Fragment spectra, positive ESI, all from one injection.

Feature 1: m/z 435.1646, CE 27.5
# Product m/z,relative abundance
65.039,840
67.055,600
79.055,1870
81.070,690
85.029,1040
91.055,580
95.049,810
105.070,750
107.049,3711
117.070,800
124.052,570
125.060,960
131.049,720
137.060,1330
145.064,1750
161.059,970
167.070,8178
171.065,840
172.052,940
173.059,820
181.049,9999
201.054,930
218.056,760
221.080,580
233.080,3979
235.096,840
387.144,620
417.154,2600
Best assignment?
Ion C22H27O9+, likely [M+H]+ of C22H26O9; structure open. Class: Furanoid lignans. (p = 0.97).
Candidates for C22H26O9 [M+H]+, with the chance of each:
- Ciwujiatone, COc1cc(C(=O)C2COC(c3cc(OC)c(O)c(OC)c3)C2CO)cc(OC)c1O 0.45
- none of these 0.55
Fragment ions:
- 65.039: C5H5+
- 67.055: C5H7+
- 79.055: C6H7+
- 81.070: C6H9+
- 85.029: C4H5O2+
- 91.055: C7H7+
- 95.049: C6H7O+
- 105.070: C8H9+
- 107.049: C7H7O+
- 117.070: C9H9+
- 125.060: C7H9O2+
- 131.049: C9H7O+
- 137.060: C8H9O2+
- 145.064: C10H9O+
- 161.059: C10H9O2+
- 167.070: C9H11O3+
- 171.065: C8H11O4+
- 173.059: C11H9O2+
- 181.049: C9H9O4+
- 201.054: C12H9O3+
- 221.080: C12H13O4+
- 233.080: C13H13O4+
- 235.096: C13H15O4+
- 387.144: C21H23O7+
- 417.154: C22H25O8+

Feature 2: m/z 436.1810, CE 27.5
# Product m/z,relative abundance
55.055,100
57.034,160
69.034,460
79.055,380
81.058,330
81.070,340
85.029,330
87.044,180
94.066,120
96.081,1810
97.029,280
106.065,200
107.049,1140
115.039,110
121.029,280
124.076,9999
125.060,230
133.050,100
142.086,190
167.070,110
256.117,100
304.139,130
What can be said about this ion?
Tentative composition C18H30NO11+. (p = 0.89).
Fragment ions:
- 69.034: C4H5O+
- 96.081: C6H10N+
- 107.049: C7H7O+
- 124.076: C7H10NO+

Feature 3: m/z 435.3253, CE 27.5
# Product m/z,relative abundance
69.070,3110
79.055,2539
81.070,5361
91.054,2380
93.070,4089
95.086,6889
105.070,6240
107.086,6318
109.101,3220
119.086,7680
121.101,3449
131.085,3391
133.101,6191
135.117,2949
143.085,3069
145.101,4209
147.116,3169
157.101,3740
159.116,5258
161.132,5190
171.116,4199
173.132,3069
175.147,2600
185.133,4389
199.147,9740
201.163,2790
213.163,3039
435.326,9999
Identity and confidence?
Composition C30H43O2+; not identified further. Class: Prenol lipids. (p = 1.00).
Fragment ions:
- 69.070: C5H9+
- 79.055: C6H7+
- 81.070: C6H9+
- 91.054: C7H7+
- 93.070: C7H9+
- 95.086: C7H11+
- 105.070: C8H9+
- 107.086: C8H11+
- 109.101: C8H13+
- 119.086: C9H11+
- 121.101: C9H13+
- 131.085: C10H11+
- 133.101: C10H13+
- 135.117: C10H15+
- 143.085: C11H11+
- 145.101: C11H13+
- 147.116: C11H15+
- 157.101: C12H13+
- 159.116: C12H15+
- 161.132: C12H17+
- 171.116: C13H15+
- 173.132: C13H17+
- 175.147: C13H19+
- 185.133: C14H17+
- 199.147: C15H19+
- 201.163: C15H21+
- 213.163: C16H21+
- 435.326: precursor

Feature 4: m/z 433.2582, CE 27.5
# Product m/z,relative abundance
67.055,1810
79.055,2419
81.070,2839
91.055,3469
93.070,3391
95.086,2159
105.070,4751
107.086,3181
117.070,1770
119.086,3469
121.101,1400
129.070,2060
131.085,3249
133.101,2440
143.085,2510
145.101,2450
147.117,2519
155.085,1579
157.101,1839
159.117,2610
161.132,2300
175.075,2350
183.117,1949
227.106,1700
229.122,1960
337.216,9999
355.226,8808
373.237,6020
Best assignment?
Composition C25H37O6+; not identified further. Class: Steroids and steroid derivatives. (p = 1.00).
Fragment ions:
- 67.055: C5H7+
- 79.055: C6H7+
- 81.070: C6H9+
- 91.055: C7H7+
- 93.070: C7H9+
- 95.086: C7H11+
- 105.070: C8H9+
- 107.086: C8H11+
- 117.070: C9H9+
- 119.086: C9H11+
- 121.101: C9H13+
- 129.070: C10H9+
- 131.085: C10H11+
- 133.101: C10H13+
- 143.085: C11H11+
- 145.101: C11H13+
- 147.117: C11H15+
- 155.085: C12H11+
- 157.101: C12H13+
- 159.117: C12H15+
- 161.132: C12H17+
- 175.075: C11H11O2+
- 183.117: C14H15+
- 227.106: C15H15O2+
- 229.122: C15H17O2+
- 337.216: C23H29O2+
- 355.226: C23H31O3+
- 373.237: C23H33O4+

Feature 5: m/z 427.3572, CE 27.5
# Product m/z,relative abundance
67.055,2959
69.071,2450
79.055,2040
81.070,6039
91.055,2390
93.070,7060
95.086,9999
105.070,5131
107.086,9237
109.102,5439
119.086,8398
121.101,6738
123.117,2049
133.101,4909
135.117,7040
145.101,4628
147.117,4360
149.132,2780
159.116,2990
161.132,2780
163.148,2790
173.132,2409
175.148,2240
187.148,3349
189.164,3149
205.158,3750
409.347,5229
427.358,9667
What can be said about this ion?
Level 3: related to the [M+H-2H2O]+ ion of Protopanaxadiol, CC(C)=CCCC(C)(O)C1CCC2(C)C1C(O)CC1C3(C)CCC(O)C(C)(C)C3CCC12C, with +O -CH2 (+1.9793 Da). That gives C29H47O2+.
Fragment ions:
- 67.055: C5H7+
- 69.071: C5H9+
- 79.055: C6H7+
- 81.070: C6H9+
- 91.055: C7H7+
- 93.070: C7H9+
- 95.086: C7H11+
- 105.070: C8H9+
- 107.086: C8H11+
- 109.102: C8H13+
- 119.086: C9H11+
- 121.101: C9H13+
- 123.117: C9H15+
- 133.101: C10H13+
- 135.117: C10H15+
- 145.101: C11H13+
- 147.117: C11H15+
- 149.132: C11H17+
- 159.116: C12H15+
- 161.132: C12H17+
- 163.148: C12H19+
- 173.132: C13H17+
- 175.148: C13H19+
- 187.148: C14H19+
- 189.164: C14H21+
- 205.158: C14H21O+
- 427.358: precursor

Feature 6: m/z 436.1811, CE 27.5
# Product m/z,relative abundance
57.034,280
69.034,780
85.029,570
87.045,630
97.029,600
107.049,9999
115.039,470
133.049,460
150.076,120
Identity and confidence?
Ion C18H30NO11+, likely [M+NH4]+ of C18H26O11; structure open. (p = 1.00).
Candidates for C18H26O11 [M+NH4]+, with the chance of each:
- OCc1ccccc1OC1OC(COC2OCC(O)(CO)C2O)C(O)C(O)C1O 0.07
- OCc1ccc(OC2OC(COC3OCC(O)(CO)C3O)C(O)C(O)C2O)cc1 0.07
- OCC1(O)COC(OCC2OC(OCc3ccc(O)cc3)C(O)C(O)C2O)C1O 0.06
- OCC1OC(OCc2ccc(O)cc2)C(O)C(O)C1(O)C1OCC(O)(CO)C1O 0.04
- none of these 0.76
Fragment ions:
- 69.034: C4H5O+
- 85.029: C4H5O2+
- 87.045: C4H7O2+
- 97.029: C5H5O2+
- 107.049: C7H7O+
- 115.039: C5H7O3+
- 133.049: C5H9O4+

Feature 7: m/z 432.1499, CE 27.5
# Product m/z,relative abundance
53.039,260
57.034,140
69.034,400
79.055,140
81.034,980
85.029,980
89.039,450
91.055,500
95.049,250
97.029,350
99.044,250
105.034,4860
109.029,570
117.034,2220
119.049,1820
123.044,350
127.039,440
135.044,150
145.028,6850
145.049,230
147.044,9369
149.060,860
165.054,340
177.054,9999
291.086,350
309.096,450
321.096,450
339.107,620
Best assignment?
Ion C18H26NO11+, likely [M+NH4]+ of C18H22O11; structure open. (p = 0.94).
Fragment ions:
- 69.034: C4H5O+
- 81.034: C5H5O+
- 85.029: C4H5O2+
- 89.039: C7H5+
- 91.055: C7H7+
- 105.034: C7H5O+
- 109.029: C6H5O2+
- 117.034: C8H5O+
- 119.049: C8H7O+
- 127.039: C6H7O3+
- 145.028: C9H5O2+
- 147.044: C9H7O2+
- 149.060: C9H9O2+
- 177.054: C10H9O3+
- 309.096: C15H17O7+
- 321.096: C16H17O7+
- 339.107: C16H19O8+

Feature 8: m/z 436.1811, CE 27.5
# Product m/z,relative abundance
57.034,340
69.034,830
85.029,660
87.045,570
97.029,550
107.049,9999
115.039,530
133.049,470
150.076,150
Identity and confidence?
Ion C18H30NO11+, likely [M+NH4]+ of C18H26O11; structure open. (p = 1.00).
Candidates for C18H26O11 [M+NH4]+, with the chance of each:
- OCc1ccccc1OC1OC(COC2OCC(O)(CO)C2O)C(O)C(O)C1O 0.07
- OCc1ccc(OC2OC(COC3OCC(O)(CO)C3O)C(O)C(O)C2O)cc1 0.07
- OCC1(O)COC(OCC2OC(OCc3ccc(O)cc3)C(O)C(O)C2O)C1O 0.06
- OCC1OC(OCc2ccc(O)cc2)C(O)C(O)C1(O)C1OCC(O)(CO)C1O 0.04
- none of these 0.76
Fragment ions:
- 69.034: C4H5O+
- 85.029: C4H5O2+
- 87.045: C4H7O2+
- 97.029: C5H5O2+
- 107.049: C7H7O+
- 115.039: C5H7O3+
- 133.049: C5H9O4+

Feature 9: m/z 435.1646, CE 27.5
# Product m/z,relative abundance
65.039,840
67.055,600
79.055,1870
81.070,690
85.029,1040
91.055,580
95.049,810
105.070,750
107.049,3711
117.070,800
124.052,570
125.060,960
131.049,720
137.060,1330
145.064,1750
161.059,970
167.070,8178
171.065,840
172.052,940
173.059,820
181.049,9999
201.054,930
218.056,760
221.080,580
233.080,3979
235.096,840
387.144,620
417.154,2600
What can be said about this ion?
Ion C22H27O9+, likely [M+H]+ of C22H26O9; structure open. Class: Furanoid lignans. (p = 0.97).
Candidates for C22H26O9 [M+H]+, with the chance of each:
- Ciwujiatone, COc1cc(C(=O)C2COC(c3cc(OC)c(O)c(OC)c3)C2CO)cc(OC)c1O 0.45
- none of these 0.55
Fragment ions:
- 65.039: C5H5+
- 67.055: C5H7+
- 79.055: C6H7+
- 81.070: C6H9+
- 85.029: C4H5O2+
- 91.055: C7H7+
- 95.049: C6H7O+
- 105.070: C8H9+
- 107.049: C7H7O+
- 117.070: C9H9+
- 125.060: C7H9O2+
- 131.049: C9H7O+
- 137.060: C8H9O2+
- 145.064: C10H9O+
- 161.059: C10H9O2+
- 167.070: C9H11O3+
- 171.065: C8H11O4+
- 173.059: C11H9O2+
- 181.049: C9H9O4+
- 201.054: C12H9O3+
- 221.080: C12H13O4+
- 233.080: C13H13O4+
- 235.096: C13H15O4+
- 387.144: C21H23O7+
- 417.154: C22H25O8+

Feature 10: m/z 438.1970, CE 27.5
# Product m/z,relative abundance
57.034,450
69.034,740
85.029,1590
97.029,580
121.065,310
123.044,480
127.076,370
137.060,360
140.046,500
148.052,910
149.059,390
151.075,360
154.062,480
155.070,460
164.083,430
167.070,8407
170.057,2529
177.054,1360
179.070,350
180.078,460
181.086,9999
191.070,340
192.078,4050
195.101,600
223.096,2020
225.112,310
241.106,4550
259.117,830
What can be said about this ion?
Ion C18H32NO11+, likely [M+NH4]+ of C18H28O11; structure open. (p = 0.96).
Fragment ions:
- 57.034: C3H5O+
- 69.034: C4H5O+
- 85.029: C4H5O2+
- 97.029: C5H5O2+
- 123.044: C7H7O2+
- 155.070: C8H11O3+
- 167.070: C9H11O3+
- 170.057: C8H10O4+•
- 177.054: C10H9O3+
- 181.086: C10H13O3+
- 192.078: C11H12O3+•
- 195.101: C11H15O3+
- 223.096: C12H15O4+
- 241.106: C12H17O5+
- 259.117: C12H19O6+

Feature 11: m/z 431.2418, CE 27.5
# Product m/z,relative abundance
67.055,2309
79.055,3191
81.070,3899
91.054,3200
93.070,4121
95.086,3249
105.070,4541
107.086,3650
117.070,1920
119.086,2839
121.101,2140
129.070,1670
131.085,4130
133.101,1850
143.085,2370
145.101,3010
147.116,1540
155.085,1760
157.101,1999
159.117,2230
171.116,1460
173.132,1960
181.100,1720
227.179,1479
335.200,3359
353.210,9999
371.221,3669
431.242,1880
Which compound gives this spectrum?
Ion C25H35O6+, likely [M+H]+ of C25H34O6; structure open. (p = 0.73).
Fragment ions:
- 67.055: C5H7+
- 79.055: C6H7+
- 81.070: C6H9+
- 91.054: C7H7+
- 93.070: C7H9+
- 95.086: C7H11+
- 105.070: C8H9+
- 107.086: C8H11+
- 117.070: C9H9+
- 119.086: C9H11+
- 121.101: C9H13+
- 129.070: C10H9+
- 131.085: C10H11+
- 133.101: C10H13+
- 143.085: C11H11+
- 145.101: C11H13+
- 147.116: C11H15+
- 155.085: C12H11+
- 157.101: C12H13+
- 159.117: C12H15+
- 171.116: C13H15+
- 173.132: C13H17+
- 181.100: C14H13+
- 227.179: C17H23+
- 335.200: C23H27O2+
- 353.210: C23H29O3+
- 371.221: C23H31O4+
- 431.242: precursor

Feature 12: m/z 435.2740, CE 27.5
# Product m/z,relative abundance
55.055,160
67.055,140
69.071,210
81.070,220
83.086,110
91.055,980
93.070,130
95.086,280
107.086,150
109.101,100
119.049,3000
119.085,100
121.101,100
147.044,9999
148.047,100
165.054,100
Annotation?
Composition C25H39O6+; not identified further. (p = 1.00).
Fragment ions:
- 91.055: C7H7+
- 119.049: C8H7O+
- 147.044: C9H7O2+

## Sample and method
Species named by the depositors: Crataegus pinnatifida
MS platform: Q Exactive
Data set: Reference metabolome of Crataegus pinnatifida, several tissues, redundant spectra removed
